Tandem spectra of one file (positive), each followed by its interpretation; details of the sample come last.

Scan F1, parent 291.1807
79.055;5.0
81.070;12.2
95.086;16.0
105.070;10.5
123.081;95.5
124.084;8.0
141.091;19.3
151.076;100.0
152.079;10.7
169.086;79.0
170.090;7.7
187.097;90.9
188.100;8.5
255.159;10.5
Ion C14H27O6+, likely [M+H]+ of C14H26O6; structure open. It comes off at 173 s.
Fragment ions: 79.055 C6H7+; 81.070 C6H9+; 95.086 C7H11+; 105.070 C8H9+; 123.081 C8H11O+; 141.091 C8H13O2+; 151.076 C9H11O2+; 187.097 C9H15O4+; 255.159 C14H23O4+ (2 H2O lost)

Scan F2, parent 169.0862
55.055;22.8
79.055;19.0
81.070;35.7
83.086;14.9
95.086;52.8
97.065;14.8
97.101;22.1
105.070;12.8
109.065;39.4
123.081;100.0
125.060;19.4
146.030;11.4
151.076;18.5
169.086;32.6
The ion is C9H13O3+. It comes off at 174 s.
Fragment ions: 55.055 C4H7+; 79.055 C6H7+ (C3H6O3 lost); 81.070 C6H9+ (C3H4O3 lost); 83.086 C6H11+ (C3H2O3 lost); 95.086 C7H11+ (C2H2O3 lost); 97.065 C6H9O+ (C3H4O2 lost); 97.101 C7H13+ (C2O3 lost); 105.070 C8H9+ (CH2O2 + H2O lost); 109.065 C7H9O+ (C2H4O2 lost); 123.081 C8H11O+ (CH2O2 lost); 125.060 C7H9O2+ (C2H4O lost); 151.076 C9H11O2+ (H2O lost); 169.086 precursor

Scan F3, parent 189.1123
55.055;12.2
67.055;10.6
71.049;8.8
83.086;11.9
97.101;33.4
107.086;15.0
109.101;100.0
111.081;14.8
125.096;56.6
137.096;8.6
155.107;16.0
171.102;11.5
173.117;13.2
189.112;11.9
The ion is C9H17O4+. It comes off at 177 s.
Fragment ions: 55.055 C4H7+; 67.055 C5H7+; 71.049 C4H7O+; 83.086 C6H11+; 97.101 C7H13+ (C2H4O4 lost); 107.086 C8H11+ (CH6O4 lost); 109.101 C8H13+ (CH4O4 lost); 111.081 C7H11O+ (C2H6O3 lost); 125.096 C8H13O+ (CH2O2 + H2O lost); 171.102 C9H15O3+ (H2O lost); 189.112 precursor

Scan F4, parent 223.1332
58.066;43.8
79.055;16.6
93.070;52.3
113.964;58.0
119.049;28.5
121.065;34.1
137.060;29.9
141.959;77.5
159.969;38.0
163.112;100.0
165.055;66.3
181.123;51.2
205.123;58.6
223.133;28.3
Ion C13H19O3+, likely [M+H]+ of C13H18O3; structure open. It comes off at 177 s.
Fragment ions: 79.055 C6H7+; 93.070 C7H9+; 119.049 C8H7O+; 121.065 C8H9O+; 137.060 C8H9O2+ (C5H10O lost); 163.112 C11H15O+ (C2H4O2 lost); 165.055 C9H9O3+ (C4H10 lost); 181.123 C11H17O2+ (C2H2O lost); 205.123 C13H17O2+ (H2O lost); 223.133 precursor

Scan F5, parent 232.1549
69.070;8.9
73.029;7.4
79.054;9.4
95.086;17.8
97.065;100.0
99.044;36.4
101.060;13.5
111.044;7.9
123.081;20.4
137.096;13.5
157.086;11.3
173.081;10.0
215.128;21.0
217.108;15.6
The ion is C11H22NO4+. It comes off at 181 s.
Fragment ions: 69.070 C5H9+; 73.029 C3H5O2+; 79.054 C6H7+; 95.086 C7H11+; 97.065 C6H9O+; 99.044 C5H7O2+; 101.060 C5H9O2+; 111.044 C6H7O2+; 123.081 C8H11O+; 137.096 C9H13O+ (C2H9NO3 lost); 157.086 C8H13O3+ (C3H9NO lost); 173.081 C8H13O4+ (C3H9N lost); 215.128 C11H19O4+ (NH3 lost)

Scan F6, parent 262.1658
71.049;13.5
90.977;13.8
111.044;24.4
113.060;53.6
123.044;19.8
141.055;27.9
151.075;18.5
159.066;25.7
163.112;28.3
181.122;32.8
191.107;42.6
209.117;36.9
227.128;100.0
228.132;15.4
Ion C12H24NO5+, likely [M+NH4]+ of C12H20O5; structure open. It comes off at 186 s.
Fragment ions: 71.049 C4H7O+; 111.044 C6H7O2+; 113.060 C6H9O2+; 123.044 C7H7O2+; 141.055 C7H9O3+; 151.075 C9H11O2+; 159.066 C7H11O4+; 163.112 C11H15O+ (CH9NO4 lost); 181.122 C11H17O2+ (CH7NO3 lost); 191.107 C12H15O2+ (H9NO3 lost); 209.117 C12H17O3+ (2 H2O + NH3 lost); 227.128 C12H19O4+ (H2O + NH3 lost)

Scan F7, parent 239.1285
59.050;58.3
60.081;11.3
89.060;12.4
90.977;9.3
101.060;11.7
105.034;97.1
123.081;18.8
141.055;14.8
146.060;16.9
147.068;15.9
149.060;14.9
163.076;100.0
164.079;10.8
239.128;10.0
Ion C13H19O4+, likely [M+H]+ of C13H18O4; structure open. It comes off at 188 s.
Fragment ions: 59.050 C3H7O+; 89.060 C4H9O2+; 101.060 C5H9O2+; 105.034 C7H5O+; 123.081 C8H11O+; 141.055 C7H9O3+ (C6H10O lost); 149.060 C9H9O2+ (C4H10O2 lost); 163.076 C10H11O2+ (C3H8O2 lost); 239.128 precursor
Possible structures for C13H18O4 [M+H]+ (probability): 1-(2-hydroxypropoxy)propan-2-yl benzoate, CC(O)COCC(C)OC(=O)c1ccccc1: 0.13; 2-(2-hydroxypropoxy)propyl benzoate, CC(O)COC(C)COC(=O)c1ccccc1: 0.04; 1-(1-hydroxypropan-2-yloxy)propan-2-yl benzoate, CC(CO)OCC(C)OC(=O)c1ccccc1: 0.03; none of these: 0.80

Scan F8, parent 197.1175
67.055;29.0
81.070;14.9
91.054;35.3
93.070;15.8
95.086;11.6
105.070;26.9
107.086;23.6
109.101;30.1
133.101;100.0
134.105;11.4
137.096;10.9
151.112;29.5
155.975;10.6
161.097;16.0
The ion is C11H17O3+. It comes off at 189 s.
Fragment ions: 67.055 C5H7+; 81.070 C6H9+; 91.054 C7H7+; 93.070 C7H9+; 95.086 C7H11+; 105.070 C8H9+ (C3H8O3 lost); 107.086 C8H11+ (C3H6O3 lost); 109.101 C8H13+ (C3H4O3 lost); 133.101 C10H13+ (CH2O2 + H2O lost); 137.096 C9H13O+ (C2H4O2 lost); 151.112 C10H15O+ (CH2O2 lost); 161.097 C11H13O+ (2 H2O lost)
Possible structures for C11H16O3 [M+H]+ (probability): Loliolide, CC1(C)CC(O)CC2(C)OC(=O)C=C12: 0.26; 1-oxacyclododec-9-ene-2,12-dione, O=C1CC=CCCCCCCC(=O)O1: 0.04; none of these: 0.70

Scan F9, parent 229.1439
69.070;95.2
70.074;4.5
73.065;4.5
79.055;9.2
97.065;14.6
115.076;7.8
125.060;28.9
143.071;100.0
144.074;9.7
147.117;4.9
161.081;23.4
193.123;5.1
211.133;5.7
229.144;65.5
The ion is C12H21O4+. It comes off at 189 s.
Fragment ions: 69.070 C5H9+; 73.065 C4H9O+; 79.055 C6H7+; 97.065 C6H9O+; 115.076 C6H11O2+; 125.060 C7H9O2+; 143.071 C7H11O3+ (C5H10O lost); 147.117 C11H15+ (CH6O4 lost); 161.081 C7H13O4+ (C5H8 lost); 193.123 C12H17O2+ (2 H2O lost); 211.133 C12H19O3+ (H2O lost); 229.144 precursor

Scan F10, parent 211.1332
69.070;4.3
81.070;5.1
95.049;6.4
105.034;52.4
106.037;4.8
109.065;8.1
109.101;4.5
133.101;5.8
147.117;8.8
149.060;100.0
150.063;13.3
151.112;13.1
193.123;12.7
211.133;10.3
The ion is C12H19O3+. It comes off at 190 s.
Fragment ions: 69.070 C5H9+; 81.070 C6H9+; 95.049 C6H7O+; 105.034 C7H5O+; 109.065 C7H9O+; 109.101 C8H13+; 133.101 C10H13+ (C2H6O3 lost); 147.117 C11H15+ (CH2O2 + H2O lost); 149.060 C9H9O2+ (C3H10O lost); 151.112 C10H15O+ (C2H4O2 lost); 193.123 C12H17O2+ (H2O lost); 211.133 precursor

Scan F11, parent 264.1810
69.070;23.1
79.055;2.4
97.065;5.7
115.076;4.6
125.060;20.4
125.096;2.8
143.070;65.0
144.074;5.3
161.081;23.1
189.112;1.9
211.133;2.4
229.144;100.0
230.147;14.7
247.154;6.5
Ion C12H26NO5+, likely [M+NH4]+ of C12H22O5; structure open. It comes off at 191 s.
Fragment ions: 69.070 C5H9+; 97.065 C6H9O+; 115.076 C6H11O2+; 125.060 C7H9O2+; 143.070 C7H11O3+; 161.081 C7H13O4+; 229.144 C12H21O4+ (H2O + NH3 lost); 247.154 C12H23O5+ (NH3 lost)
Possible structures for C12H22O5 [M+NH4]+ (probability): 9-(3-hydroxypropoxy)-9-oxononanoic acid, O=C(O)CCCCCCCC(=O)OCCCO: 0.14; 9-(2-hydroxypropoxy)-9-oxononanoic acid, CC(O)COC(=O)CCCCCCCC(=O)O: 0.08; none of these: 0.78

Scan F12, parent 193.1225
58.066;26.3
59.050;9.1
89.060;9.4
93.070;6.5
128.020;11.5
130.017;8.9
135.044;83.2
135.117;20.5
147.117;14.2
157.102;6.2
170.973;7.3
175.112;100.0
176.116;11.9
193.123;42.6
The ion is C12H17O2+. It comes off at 191 s.
Fragment ions: 59.050 C3H7O+; 93.070 C7H9+; 135.044 C8H7O2+ (C4H10 lost); 135.117 C10H15+ (C2H2O2 lost); 147.117 C11H15+ (CH2O2 lost); 157.102 C12H13+ (2 H2O lost); 175.112 C12H15O+ (H2O lost); 193.123 precursor

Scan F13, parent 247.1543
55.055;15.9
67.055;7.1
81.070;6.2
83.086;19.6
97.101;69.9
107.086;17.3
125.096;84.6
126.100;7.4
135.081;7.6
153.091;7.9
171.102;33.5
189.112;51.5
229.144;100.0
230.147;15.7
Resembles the [M+H]+ spectrum of Azelaic acid (O=C(O)CCCCCCCC(=O)O, m/z 189.1121); the precursor differs by +C3H6O. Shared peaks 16, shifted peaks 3. Formula C12H22O5, [M+H]+. Treat the relationship as a lead only. It comes off at 194 s.
Fragment ions: 55.055 C4H7+; 67.055 C5H7+; 81.070 C6H9+; 83.086 C6H11+; 97.101 C7H13+; 107.086 C8H11+; 125.096 C8H13O+; 135.081 C9H11O+; 153.091 C9H13O2+ (C3H10O3 lost); 171.102 C9H15O3+ (C3H8O2 lost); 229.144 C12H21O4+ (H2O lost)

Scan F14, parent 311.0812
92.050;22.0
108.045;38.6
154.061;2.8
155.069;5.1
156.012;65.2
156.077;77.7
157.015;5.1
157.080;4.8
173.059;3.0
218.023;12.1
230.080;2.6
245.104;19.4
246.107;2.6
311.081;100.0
[M+H]+, C12H14N4O4S, COc1cc(NS(=O)(=O)c2ccc(N)cc2)nc(OC)n1, Sulfadimethoxine [level 2] The isomer Sulfadoxine (COc1ncnc(NS(=O)(=O)c2ccc(N)cc2)c1OC) fits about as well. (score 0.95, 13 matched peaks). It comes off at 195 s.
Fragment ions: 92.050 C6H6N+; 108.045 C6H6NO+; 154.061 C6H8N3O2+; 156.012 C6H6NO2S+; 156.077 C6H10N3O2+; 218.023 C6H8N3O4S+ (C6H7N lost); 245.104 C12H13N4O2+ (H2O2S lost); 311.081 precursor

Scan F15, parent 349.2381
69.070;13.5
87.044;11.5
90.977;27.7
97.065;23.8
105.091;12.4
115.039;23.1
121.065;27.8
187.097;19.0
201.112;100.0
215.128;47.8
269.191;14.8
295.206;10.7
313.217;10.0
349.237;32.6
Ion C21H33O4+, likely [M+H]+ of C21H32O4; structure open. It comes off at 201 s.
Fragment ions: 69.070 C5H9+; 87.044 C4H7O2+; 97.065 C6H9O+; 105.091 C5H13O2+; 115.039 C5H7O3+; 121.065 C8H9O+; 187.097 C9H15O4+; 201.112 C10H17O4+; 215.128 C11H19O4+; 269.191 C19H25O+ (C2H8O3 lost); 295.206 C21H27O+ (3 H2O lost); 313.217 C21H29O2+ (2 H2O lost); 349.237 precursor
Possible structures for C21H32O4 [M+H]+ (probability): 20beta-dihydrocorticosterone, CC12CCC(=O)C=C1CCC1C2C(O)CC2(C)C(C(O)CO)CCC12: 0.21; 17,20,21-Trihydroxypregn-4-en-3-one, CC12CCC(=O)C=C1CCC1C2CCC2(C)C1CCC2(O)C(O)CO: 0.14; CC12CCC(=O)C=C1C(OCCO)CC1C2CCC2(C)C(O)CCC12: 0.07; CC(O)C1(O)CCC2C3CC(O)C4=CC(=O)CCC4(C)C3CCC21C: 0.05; CC12CCC(=O)C=C1CC(C(O)CO)C1C2CCC2(C)C(O)CCC12: 0.04; none of these: 0.49

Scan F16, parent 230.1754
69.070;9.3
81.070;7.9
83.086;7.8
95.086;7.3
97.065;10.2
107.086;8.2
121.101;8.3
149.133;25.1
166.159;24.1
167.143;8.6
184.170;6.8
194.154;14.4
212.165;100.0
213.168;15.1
Ion C12H24NO3+, likely [M+H]+ of C12H23NO3; structure open. It comes off at 203 s.
Fragment ions: 69.070 C5H9+; 81.070 C6H9+; 83.086 C6H11+; 95.086 C7H11+; 97.065 C6H9O+; 107.086 C8H11+; 121.101 C9H13+; 149.133 C11H17+ (CH7NO3 lost); 166.159 C11H20N+ (CH2O2 + H2O lost); 167.143 C11H19O+ (CH5NO2 lost); 184.170 C11H22NO+ (CH2O2 lost); 194.154 C12H20NO+ (2 H2O lost); 212.165 C12H22NO2+ (H2O lost)
Possible structures for C12H23NO3 [M+H]+ (probability): 12-amino-12-oxododecanoic acid, NC(=O)CCCCCCCCCCC(=O)O (in silico): 0.21; none of these: 0.79

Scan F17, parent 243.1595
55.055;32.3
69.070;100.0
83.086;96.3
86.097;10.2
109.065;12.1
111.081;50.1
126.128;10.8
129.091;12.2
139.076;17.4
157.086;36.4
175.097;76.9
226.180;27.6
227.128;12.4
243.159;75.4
Precursor ion composition C13H23O4+; no structure assigned. It comes off at 206 s.
Fragment ions: 55.055 C4H7+; 69.070 C5H9+; 83.086 C6H11+; 109.065 C7H9O+; 111.081 C7H11O+; 129.091 C7H13O2+; 139.076 C8H11O2+; 157.086 C8H13O3+ (C5H10O lost); 175.097 C8H15O4+ (C5H8 lost); 227.128 C12H19O4+ (CH4 lost); 243.159 precursor

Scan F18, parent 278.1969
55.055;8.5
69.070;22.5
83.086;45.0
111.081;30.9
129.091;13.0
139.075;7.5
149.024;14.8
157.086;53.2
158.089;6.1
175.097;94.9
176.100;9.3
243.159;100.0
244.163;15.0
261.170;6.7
Ion C13H28NO5+, likely [M+NH4]+ of C13H24O5; structure open. It comes off at 206 s.
Fragment ions: 55.055 C4H7+; 69.070 C5H9+; 83.086 C6H11+; 111.081 C7H11O+; 129.091 C7H13O2+; 139.075 C8H11O2+; 175.097 C8H15O4+; 243.159 C13H23O4+ (H2O + NH3 lost); 261.170 C13H25O5+ (NH3 lost)
Possible structures for C13H24O5 [M+NH4]+ (probability): CC(C)(CO)COC(=O)CCCCCCC(=O)O (in silico): 0.17; 8-(5-hydroxypentoxy)-8-oxooctanoic acid, O=C(O)CCCCCCC(=O)OCCCCCO: 0.08; none of these: 0.75

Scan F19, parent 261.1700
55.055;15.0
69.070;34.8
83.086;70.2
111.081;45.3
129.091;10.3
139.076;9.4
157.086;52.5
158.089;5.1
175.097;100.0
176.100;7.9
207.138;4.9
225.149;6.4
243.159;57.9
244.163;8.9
Ion C13H25O5+, likely [M+H]+ of C13H24O5; structure open. It comes off at 207 s.
Fragment ions: 55.055 C4H7+; 69.070 C5H9+; 83.086 C6H11+; 111.081 C7H11O+; 129.091 C7H13O2+; 139.076 C8H11O2+; 157.086 C8H13O3+; 175.097 C8H15O4+ (C5H10O lost); 207.138 C13H19O2+ (3 H2O lost); 225.149 C13H21O3+ (2 H2O lost); 243.159 C13H23O4+ (H2O lost)
Possible structures for C13H24O5 [M+H]+ (probability): CC(C)(CO)COC(=O)CCCCCCC(=O)O (in silico): 0.12; 8-(5-hydroxypentoxy)-8-oxooctanoic acid, O=C(O)CCCCCCC(=O)OCCCCCO: 0.06; none of these: 0.82

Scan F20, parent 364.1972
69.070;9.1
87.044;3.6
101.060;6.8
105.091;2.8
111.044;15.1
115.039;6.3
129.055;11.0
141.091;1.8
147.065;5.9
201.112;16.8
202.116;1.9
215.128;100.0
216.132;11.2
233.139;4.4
Ion C16H30NO8+, likely [M+NH4]+ of C16H26O8; structure open. Class: Carboxylic acids and derivatives. It comes off at 210 s.
Fragment ions: 69.070 C5H9+; 101.060 C5H9O2+; 111.044 C6H7O2+; 115.039 C5H7O3+; 129.055 C6H9O3+; 147.065 C6H11O4+; 201.112 C10H17O4+; 215.128 C11H19O4+; 233.139 C11H21O5+

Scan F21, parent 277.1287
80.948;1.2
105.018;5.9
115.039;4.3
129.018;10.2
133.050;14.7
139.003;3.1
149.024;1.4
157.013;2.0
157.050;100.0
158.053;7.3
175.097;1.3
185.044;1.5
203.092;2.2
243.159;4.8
[M+H]+ of Triethyl citrate (C12H20O7); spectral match. CCOC(=O)CC(O)(CC(=O)OCC)C(=O)OCC No standard was run, so an isomer is possible. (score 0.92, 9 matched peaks). It comes off at 210 s.
Fragment ions: 105.018 C3H5O4+; 115.039 C5H7O3+; 129.018 C5H5O4+; 133.050 C5H9O4+; 157.050 C7H9O4+; 203.092 C9H15O5+ (C3H6O2 lost)

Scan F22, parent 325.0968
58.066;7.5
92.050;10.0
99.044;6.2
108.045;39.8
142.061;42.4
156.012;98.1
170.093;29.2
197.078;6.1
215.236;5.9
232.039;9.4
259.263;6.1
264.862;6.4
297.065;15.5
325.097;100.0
Ion C13H17N4O4S+, likely [M+H]+ of C13H16N4O4S; structure open. Class: Benzene and substituted derivatives. It comes off at 215 s.
Fragment ions: 58.066 C3H8N+; 92.050 C6H6N+; 99.044 C5H7O2+; 108.045 C6H6NO+; 142.061 C5H8N3O2+; 156.012 C6H6NO2S+; 170.093 C7H12N3O2+; 232.039 C7H10N3O4S+ (C6H7N lost); 297.065 C11H13N4O4S+ (C2H4 lost); 325.097 precursor
Possible structures for C13H16N4O4S [M+H]+ (probability): CCOc1nc(NS(=O)(=O)c2ccc(N)cc2)cc(OC)n1 (in silico): 0.09; CCOc1cc(NS(=O)(=O)c2ccc(N)cc2)nc(OC)n1 (in silico): 0.05; CCOc1cc(OC)nc(NS(=O)(=O)c2ccc(N)cc2)n1 (in silico): 0.03; none of these: 0.83

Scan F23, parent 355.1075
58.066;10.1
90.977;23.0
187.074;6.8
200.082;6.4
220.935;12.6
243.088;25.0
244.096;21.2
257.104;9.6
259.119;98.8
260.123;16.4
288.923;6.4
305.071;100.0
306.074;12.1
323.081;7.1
Ion C14H19N4O5S+, likely [M+H]+ of C14H18N4O5S; structure open. It comes off at 216 s.
Fragment ions: 58.066 C3H8N+; 200.082 C11H10N3O+; 243.088 C12H11N4O2+; 244.096 C12H12N4O2+•; 257.104 C13H13N4O2+ (CH6O3S lost); 259.119 C13H15N4O2+ (CH4O3S lost); 305.071 C13H13N4O3S+ (CH6O2 lost); 323.081 C13H15N4O4S+ (CH4O lost)

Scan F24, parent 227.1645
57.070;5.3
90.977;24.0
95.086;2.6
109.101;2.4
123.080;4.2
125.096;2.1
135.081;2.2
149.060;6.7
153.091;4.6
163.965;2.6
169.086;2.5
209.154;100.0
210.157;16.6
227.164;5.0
The ion is C13H23O3+. It comes off at 216 s.
Fragment ions: 57.070 C4H9+; 123.080 C8H11O+; 153.091 C9H13O2+ (C4H10O lost); 209.154 C13H21O2+ (H2O lost); 227.164 precursor

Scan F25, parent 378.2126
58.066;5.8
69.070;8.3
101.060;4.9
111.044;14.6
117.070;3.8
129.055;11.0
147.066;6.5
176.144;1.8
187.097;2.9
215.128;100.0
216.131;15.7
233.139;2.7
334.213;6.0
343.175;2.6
Ion C17H32NO8+, likely [M+NH4]+ of C17H28O8; structure open. It comes off at 218 s.
Fragment ions: 69.070 C5H9+; 101.060 C5H9O2+; 111.044 C6H7O2+; 129.055 C6H9O3+; 147.066 C6H11O4+; 215.128 C11H19O4+
Possible structures for C17H28O8 [M+NH4]+ (probability): CC(C)(COC(=O)CCCCC(=O)O)COC(=O)CCCCC(=O)O: 0.48; 6-[5-(5-carboxypentanoyloxy)pentoxy]-6-oxohexanoic acid, O=C(O)CCCCC(=O)OCCCCCOC(=O)CCCCC(=O)O: 0.11; 6-[3-(5-carboxypentanoyloxy)pentoxy]-6-oxohexanoic acid, CCC(CCOC(=O)CCCCC(=O)O)OC(=O)CCCCC(=O)O: 0.06; 6-[4-(5-carboxypentanoyloxy)pentoxy]-6-oxohexanoic acid, CC(CCCOC(=O)CCCCC(=O)O)OC(=O)CCCCC(=O)O: 0.05; 6-[2-(5-carboxypentanoyloxy)pentoxy]-6-oxohexanoic acid, CCCC(COC(=O)CCCCC(=O)O)OC(=O)CCCCC(=O)O: 0.04; none of these: 0.26

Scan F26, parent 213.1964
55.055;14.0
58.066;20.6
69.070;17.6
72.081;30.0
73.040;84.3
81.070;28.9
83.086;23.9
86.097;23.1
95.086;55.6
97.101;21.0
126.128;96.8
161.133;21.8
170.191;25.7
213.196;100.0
Ion C12H25N2O+, likely [M+H]+ of C12H24N2O; structure open. It comes off at 220 s.
Fragment ions: 55.055 C4H7+; 58.066 C3H8N+; 69.070 C5H9+; 72.081 C4H10N+; 73.040 C2H5N2O+; 81.070 C6H9+; 83.086 C6H11+; 86.097 C5H12N+; 95.086 C7H11+; 97.101 C7H13+; 126.128 C8H16N+ (C4H9NO lost); 170.191 C11H24N+ (HNCO lost); 213.196 precursor
Possible structures for C12H24N2O [M+H]+ (probability): C=CCCCCCCCCCNC(N)=O (in silico): 0.20; none of these: 0.80

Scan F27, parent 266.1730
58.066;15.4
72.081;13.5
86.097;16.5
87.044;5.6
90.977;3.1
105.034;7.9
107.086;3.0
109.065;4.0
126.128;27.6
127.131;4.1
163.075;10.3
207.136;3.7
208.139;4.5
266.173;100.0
The ion is C13H25NNaO3+. This ion alone may not settle the call. It comes off at 221 s.
Fragment ions: 58.066 C3H8N+; 72.081 C4H10N+; 86.097 C5H12N+; 87.044 C4H7O2+; 105.034 C7H5O+; 107.086 C8H11+; 109.065 C7H9O+; 126.128 C8H16N+; 207.136 C11H20NaO2+ (C2H5NO lost); 266.173 precursor

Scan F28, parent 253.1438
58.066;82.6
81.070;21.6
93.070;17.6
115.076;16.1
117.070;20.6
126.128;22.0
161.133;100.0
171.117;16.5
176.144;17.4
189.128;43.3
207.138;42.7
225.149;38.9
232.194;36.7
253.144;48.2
The ion is C14H21O4+. It comes off at 223 s.
Fragment ions: 81.070 C6H9+; 93.070 C7H9+; 115.076 C6H11O2+; 117.070 C9H9+; 161.133 C12H17+ (C2H4O4 lost); 171.117 C13H15+ (CH6O4 lost); 189.128 C13H17O+ (CH2O2 + H2O lost); 207.138 C13H19O2+ (CH2O2 lost); 225.149 C13H21O3+ (CO lost); 253.144 precursor

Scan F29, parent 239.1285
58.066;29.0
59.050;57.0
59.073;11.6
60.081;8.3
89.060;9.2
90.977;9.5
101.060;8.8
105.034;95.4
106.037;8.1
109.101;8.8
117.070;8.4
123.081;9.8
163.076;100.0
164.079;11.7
The ion is C13H19O4+. Possibly formed in the source. It comes off at 224 s.
Fragment ions: 59.050 C3H7O+; 89.060 C4H9O2+; 101.060 C5H9O2+; 105.034 C7H5O+; 109.101 C8H13+; 117.070 C9H9+; 123.081 C8H11O+; 163.076 C10H11O2+ (C3H8O2 lost)

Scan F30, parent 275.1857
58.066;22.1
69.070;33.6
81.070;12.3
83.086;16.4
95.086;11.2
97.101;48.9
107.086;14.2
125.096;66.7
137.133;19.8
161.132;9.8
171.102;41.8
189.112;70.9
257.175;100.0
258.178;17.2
Ion C14H27O5+, likely [M+H]+ of C14H26O5; structure open. It comes off at 226 s.
Fragment ions: 69.070 C5H9+; 81.070 C6H9+; 83.086 C6H11+; 95.086 C7H11+; 97.101 C7H13+; 107.086 C8H11+; 125.096 C8H13O+; 137.133 C10H17+; 161.132 C12H17+; 171.102 C9H15O3+; 189.112 C9H17O4+ (C5H10O lost); 257.175 C14H25O4+ (H2O lost)
Possible structures for C14H26O5 [M+H]+ (probability): neopentyl glycol azelate, CC(C)(CO)COC(=O)CCCCCCCC(=O)O: 0.30; 9-(5-hydroxypentoxy)-9-oxononanoic acid, O=C(O)CCCCCCCC(=O)OCCCCCO: 0.09; none of these: 0.61

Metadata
Species: Mus musculus
Mass spectrometer: Q Exactive
Preparation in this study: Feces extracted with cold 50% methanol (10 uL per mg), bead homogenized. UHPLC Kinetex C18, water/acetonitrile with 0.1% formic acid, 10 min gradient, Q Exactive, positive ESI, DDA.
Method: C18 positive mode DDA Q Exactive
Material: serum
Project: Maternal Infant Mouse Antibiotics
